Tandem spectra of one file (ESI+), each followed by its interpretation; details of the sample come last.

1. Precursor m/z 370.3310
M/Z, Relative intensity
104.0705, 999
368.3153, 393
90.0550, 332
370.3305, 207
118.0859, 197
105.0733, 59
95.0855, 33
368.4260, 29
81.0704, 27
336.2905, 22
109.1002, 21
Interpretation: C22H44NO3+; most likely C22H43NO3 as [M+H]+. No structure assigned. tR 16.1 min.

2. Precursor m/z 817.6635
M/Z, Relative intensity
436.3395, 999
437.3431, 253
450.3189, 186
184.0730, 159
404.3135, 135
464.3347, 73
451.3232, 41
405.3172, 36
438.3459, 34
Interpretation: Unknown. tR 16.2 min.

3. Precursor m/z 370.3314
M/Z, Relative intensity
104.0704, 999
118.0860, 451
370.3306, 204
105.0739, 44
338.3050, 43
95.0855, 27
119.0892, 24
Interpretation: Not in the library, but it fragments like FA 18:1 amide of valine offset by -12.0000 = -C. Formula C22H43NO3, [M+H]+. The scaffold is a hypothesis. tR 16.3 min.

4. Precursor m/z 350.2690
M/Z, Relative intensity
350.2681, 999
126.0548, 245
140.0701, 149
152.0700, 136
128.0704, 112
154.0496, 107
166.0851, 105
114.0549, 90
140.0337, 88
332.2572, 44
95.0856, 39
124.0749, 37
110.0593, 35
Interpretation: Composition C21H36NO3+; not identified further. tR 16.3 min.

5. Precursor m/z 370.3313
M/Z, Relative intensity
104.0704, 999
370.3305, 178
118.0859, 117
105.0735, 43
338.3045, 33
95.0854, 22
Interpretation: C22H44NO3+; most likely C22H43NO3 as [M+H]+. No structure assigned. tR 16.3 min.

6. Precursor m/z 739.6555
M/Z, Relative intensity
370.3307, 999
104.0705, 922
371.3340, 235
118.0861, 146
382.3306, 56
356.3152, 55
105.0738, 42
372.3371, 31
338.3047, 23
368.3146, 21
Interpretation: Composition C44H87N2O6+; not identified further. tR 16.3 min.

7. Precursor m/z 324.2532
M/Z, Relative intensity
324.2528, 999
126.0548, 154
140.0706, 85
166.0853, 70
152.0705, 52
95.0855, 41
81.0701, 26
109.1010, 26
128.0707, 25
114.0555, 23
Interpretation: C19H34NO3+; most likely C19H33NO3 as [M+H]+. No structure assigned. Likely class: Pyrrolidines. tR 16.3 min.
Structure candidates for C19H33NO3 [M+H]+, most likely first: Melophlin O, CCC(C)CCCCCCCCC(O)=C1C(=O)C(C)N(C)C1=O, p=0.15 | Melophlin N, CC(C)CCCCCCCCCC(O)=C1C(=O)C(C)N(C)C1=O, p=0.12 | Melophlin C, CCCCCCCC(C)CCCC(O)=C1C(=O)C(C)N(C)C1=O, p=0.09 | melophlin B, CCCCCCCCC(C)CCC(O)=C1C(=O)C(C)N(C)C1=O, p=0.06 | something else, p=0.58

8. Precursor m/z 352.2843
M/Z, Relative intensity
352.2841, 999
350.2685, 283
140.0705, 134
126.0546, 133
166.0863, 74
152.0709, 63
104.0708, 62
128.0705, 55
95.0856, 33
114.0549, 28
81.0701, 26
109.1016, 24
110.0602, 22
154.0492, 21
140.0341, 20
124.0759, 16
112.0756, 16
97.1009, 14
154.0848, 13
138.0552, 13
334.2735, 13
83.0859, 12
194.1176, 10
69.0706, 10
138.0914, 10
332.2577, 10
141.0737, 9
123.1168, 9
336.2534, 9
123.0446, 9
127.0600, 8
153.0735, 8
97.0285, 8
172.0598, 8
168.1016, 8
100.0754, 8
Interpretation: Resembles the [M+H]+ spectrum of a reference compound (CCCCCCCCCCCCCCCC(=O)c1c(O)c(C)n(C)c1O, m/z 366.3003); the precursor differs by -CH2. So [M+H]+ of C21H37NO3. Treat the relationship as a lead only. tR 16.3 min.

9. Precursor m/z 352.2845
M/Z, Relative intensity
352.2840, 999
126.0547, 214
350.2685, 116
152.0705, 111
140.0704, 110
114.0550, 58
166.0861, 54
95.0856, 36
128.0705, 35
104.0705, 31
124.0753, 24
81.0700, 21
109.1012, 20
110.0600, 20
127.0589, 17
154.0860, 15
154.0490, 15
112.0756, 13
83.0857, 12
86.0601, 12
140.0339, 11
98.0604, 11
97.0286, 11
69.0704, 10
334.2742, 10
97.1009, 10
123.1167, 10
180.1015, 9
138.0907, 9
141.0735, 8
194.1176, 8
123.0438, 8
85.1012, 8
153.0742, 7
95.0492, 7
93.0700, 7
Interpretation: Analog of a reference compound (CCCCCCCCCCCCCCCC(=O)c1c(O)c(C)n(C)c1O); mass difference -14.0157, -CH2. So [M+H]+ of C21H37NO3. Suggests one CH2 fewer (demethylated form or lower homolog). tR 16.4 min.

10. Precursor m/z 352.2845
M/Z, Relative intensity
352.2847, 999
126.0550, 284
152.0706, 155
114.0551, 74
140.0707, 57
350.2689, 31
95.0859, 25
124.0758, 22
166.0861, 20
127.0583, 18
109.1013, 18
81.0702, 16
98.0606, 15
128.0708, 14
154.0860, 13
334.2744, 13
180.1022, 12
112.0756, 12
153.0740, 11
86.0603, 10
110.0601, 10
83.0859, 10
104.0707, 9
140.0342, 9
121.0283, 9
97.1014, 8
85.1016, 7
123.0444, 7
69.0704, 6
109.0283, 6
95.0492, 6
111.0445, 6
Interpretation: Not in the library, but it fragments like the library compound (CCCCCCCCCCCCCC(=O)c1c(O)c(C)n(C)c1O) offset by +14.0157 = +CH2. That gives C21H37NO3 ([M+H]+). Suggests one more CH2 (methylated form or homolog). tR 16.4 min.

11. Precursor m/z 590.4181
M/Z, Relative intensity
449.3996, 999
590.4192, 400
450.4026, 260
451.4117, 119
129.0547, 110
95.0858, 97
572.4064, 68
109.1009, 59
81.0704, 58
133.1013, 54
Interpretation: Composition C31H61NO7P+; not identified further. tR 16.4 min.

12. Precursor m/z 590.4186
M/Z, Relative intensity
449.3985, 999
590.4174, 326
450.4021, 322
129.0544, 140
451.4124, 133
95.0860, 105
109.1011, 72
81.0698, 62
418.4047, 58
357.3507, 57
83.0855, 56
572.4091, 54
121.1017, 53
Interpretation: Composition C31H61NO7P+; not identified further. Likely class: Glycerophospholipids. tR 16.5 min.

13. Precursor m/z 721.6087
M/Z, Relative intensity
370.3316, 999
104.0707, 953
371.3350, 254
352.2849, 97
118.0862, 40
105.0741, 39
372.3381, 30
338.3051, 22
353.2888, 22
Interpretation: No annotation. tR 16.5 min.

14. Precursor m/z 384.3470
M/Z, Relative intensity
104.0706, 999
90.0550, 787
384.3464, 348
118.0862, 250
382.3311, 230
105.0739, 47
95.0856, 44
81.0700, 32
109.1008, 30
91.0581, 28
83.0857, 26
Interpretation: Composition C23H46NO3+; not identified further. Likely class: Carboxylic acids and derivatives. tR 16.6 min.

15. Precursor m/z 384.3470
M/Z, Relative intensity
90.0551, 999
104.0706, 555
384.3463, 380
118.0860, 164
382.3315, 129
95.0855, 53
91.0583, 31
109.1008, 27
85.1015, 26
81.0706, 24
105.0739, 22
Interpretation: Composition C23H46NO3+; not identified further. Likely class: Carboxylic acids and derivatives. tR 16.7 min.

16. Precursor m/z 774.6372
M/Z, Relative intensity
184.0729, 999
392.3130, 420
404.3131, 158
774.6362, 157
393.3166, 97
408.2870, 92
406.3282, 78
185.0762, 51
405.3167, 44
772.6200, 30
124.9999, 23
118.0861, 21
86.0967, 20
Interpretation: Level 3: PC O-36:1 | C44H88NO7P | [M+H]+. Sum composition; the individual chains are not resolved. tR 16.7 min.

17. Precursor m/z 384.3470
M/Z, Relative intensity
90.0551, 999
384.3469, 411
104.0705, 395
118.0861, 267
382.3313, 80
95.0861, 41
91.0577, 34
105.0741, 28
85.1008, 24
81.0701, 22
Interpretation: Composition C23H46NO3+; not identified further. tR 16.7 min.

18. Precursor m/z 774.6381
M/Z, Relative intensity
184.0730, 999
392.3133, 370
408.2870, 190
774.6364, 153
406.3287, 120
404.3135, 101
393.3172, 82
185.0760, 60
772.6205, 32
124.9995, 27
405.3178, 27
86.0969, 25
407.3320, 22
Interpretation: [M+H]+ of PC O-36:1, C44H88NO7P (rule-based lipid annotation). tR 16.7 min.

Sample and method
Organism: Melophlus (sponge)
Material: frozen sponge tissue
Setting: Guam
Method: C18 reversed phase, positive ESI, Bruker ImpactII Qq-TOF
Extract: dichloromethane-methanol (1:1)
Project: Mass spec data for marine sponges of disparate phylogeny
Keywords: Marine sponge, Natural products
